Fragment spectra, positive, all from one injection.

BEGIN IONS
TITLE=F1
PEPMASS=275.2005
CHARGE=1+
275.201 100 C18H27O2+ (precursor)
147.116 28 C11H15+ (loss of C7H12O2)
133.101 22 C10H13+ (loss of C8H14O2)
119.085 18 C9H11+ (loss of C9H16O2)
105.070 16 C8H9+ (loss of C10H18O2)
107.086 15 C8H11+ (loss of C10H16O2)
159.116 13 C12H15+ (loss of C6H12O2)
121.101 12
190.171 12 C14H22+•
145.101 11 C11H13+ (loss of C7H14O2)
93.070 11 C7H9+ (loss of C11H18O2)
91.054 11 C7H7+ (loss of C11H20O2)
81.070 10 C6H9+ (loss of C12H18O2)
257.190 10 C18H25O+ (loss of H2O)
95.085 10 C7H11+ (loss of C11H16O2)
175.148 10 C13H19+ (loss of C5H8O2)
161.133 9 C12H17+ (loss of C6H10O2)
135.117 9
189.163 8 C14H21+ (loss of C4H6O2)
109.101 8 C8H13+ (loss of C10H14O2)
157.101 7 C12H13+ (loss of C6H14O2)
83.086 7 C6H11+ (loss of C12H16O2)
67.054 7 C5H7+
173.133 6 C13H17+ (loss of C5H10O2)
79.054 6 C6H7+ (loss of C12H20O2)
69.070 6 C5H9+
183.117 6
131.086 6 C10H11+ (loss of C8H16O2)
END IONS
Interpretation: Ion formula C18H27O2+; adduct and structure open. Class: Fatty Acyls. Retention 4.9 min.

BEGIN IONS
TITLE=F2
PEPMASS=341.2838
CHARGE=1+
341.283 100 C24H37O+ (precursor)
109.101 42 C8H13+
323.273 40 C24H35+ (loss of H2O)
191.179 39 C14H23+ (loss of C10H14O)
95.085 39 C7H11+
203.180 33 C15H23+ (loss of C9H14O)
107.085 32 C8H11+
135.117 32
121.101 25
151.111 24 C10H15O+ (loss of C14H22)
147.117 24 C11H15+ (loss of C13H22O)
119.085 20 C9H11+
133.101 20 C10H13+
159.117 20 C12H15+ (loss of C12H22O)
149.132 19 C11H17+ (loss of C13H20O)
81.070 18 C6H9+
201.163 18 C15H21+ (loss of C9H16O)
187.148 18 C14H19+ (loss of C10H18O)
123.116 17 C9H15+
189.163 15 C14H21+ (loss of C10H16O)
161.132 15 C12H17+ (loss of C12H20O)
93.070 15 C7H9+
199.147 13 C15H19+ (loss of C9H18O)
173.132 13 C13H17+ (loss of C11H20O)
185.132 12 C14H17+ (loss of C10H20O)
145.101 12 C11H13+ (loss of C13H24O)
175.148 11 C13H19+ (loss of C11H18O)
105.070 11 C8H9+
END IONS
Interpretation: Ion formula C24H37O+; adduct and structure open. Retention 4.8 min.

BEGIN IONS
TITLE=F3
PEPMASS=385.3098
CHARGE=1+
385.310 100 C26H41O2+ (precursor)
95.085 42 C7H11+
121.101 32
81.070 31 C6H9+
107.085 30 C8H11+
159.117 29 C12H15+
147.117 29 C11H15+
109.101 28 C8H13+
161.132 26 C12H17+
145.101 26 C11H13+
133.101 23 C10H13+
135.117 22
119.085 22 C9H11+
105.070 18 C8H9+
253.195 18 C19H25+ (loss of C7H16O2)
67.055 17 C5H7+
149.132 16 C11H17+
241.195 16 C18H25+ (loss of C8H16O2)
93.070 15 C7H9+
173.132 15 C13H17+
215.179 15 C16H23+ (loss of C10H18O2)
367.301 15 C26H39O+ (loss of H2O)
213.164 14 C16H21+ (loss of C10H20O2)
83.086 14 C6H11+
129.090 14 C7H13O2+
131.085 14 C10H11+
227.179 13 C17H23+ (loss of C9H18O2)
55.055 13 C4H7+
END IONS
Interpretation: Ion formula C26H41O2+; adduct and structure open. Class: Steroids and steroid derivatives. Retention 4.8 min.

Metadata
Source given for the study: environmental samples
Mass spectrometer: Q Exactive
Study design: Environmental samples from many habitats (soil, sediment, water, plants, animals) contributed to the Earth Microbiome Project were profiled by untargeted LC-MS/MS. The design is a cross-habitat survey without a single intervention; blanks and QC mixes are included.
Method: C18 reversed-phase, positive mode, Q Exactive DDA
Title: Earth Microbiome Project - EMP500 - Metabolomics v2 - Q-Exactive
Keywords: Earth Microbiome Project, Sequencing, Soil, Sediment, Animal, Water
